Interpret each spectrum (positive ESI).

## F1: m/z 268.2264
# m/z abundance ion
69.0704 999 C5H9+
81.0703 740 C6H9+
93.0701 680 C7H9+
95.0858 766 C7H11+
107.0857 698 C8H11+
109.1012 662 C8H13+
121.1012 960 C9H13+
123.1167 526 C9H15+
135.1166 732 C10H15+
205.1946 937 C15H25+ (CH5NO2 lost)
Result: Composition C16H30NO2+; not identified further. RT 4.8 min.

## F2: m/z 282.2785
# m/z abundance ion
55.0549 297 C4H7+
57.0705 187 C4H9+
60.0450 339 C2H6NO+
69.0704 402 C5H9+
83.0859 389 C6H11+
85.1015 163 C6H13+
97.1014 262 C7H13+
111.1168 195 C8H15+
240.2677 383 C16H34N+ (C2H2O lost)
282.2783 999 precursor
Result: Composition C18H36NO+; not identified further. RT 4.9 min.
Candidates, with the chance of each: N-[(E)-hexadec-2-enyl]acetamide, CCCCCCCCCCCCCC=CCNC(C)=O as [M+H]+: 0.26; N-[(2S,3R)-3-hydroxyhexadecan-2-yl]acetamide, CCCCCCCCCCCCCC(O)C(C)NC(C)=O as [M+H-H2O]+: 0.08; not listed: 0.66

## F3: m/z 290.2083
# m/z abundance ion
57.0706 146 C4H9+
90.9770 147
107.0857 96 C8H11+
127.1118 144 C8H15O+
149.0959 322 C10H13O+
179.1427 300 C12H19O+
242.2481 94
247.2054 133
275.1999 235
290.2085 999 precursor
Result: Composition C16H29NNaO2+; not identified further. Another ion of the same compound would help confirm this. RT 4.9 min.

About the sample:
Instrument: Q Exactive
Study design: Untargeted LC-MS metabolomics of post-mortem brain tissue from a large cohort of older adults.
Sample: run type: blank
Dataset: ROSMAP - U19-600 LCMS Metabolomics Sample Cohort
Keywords: brain
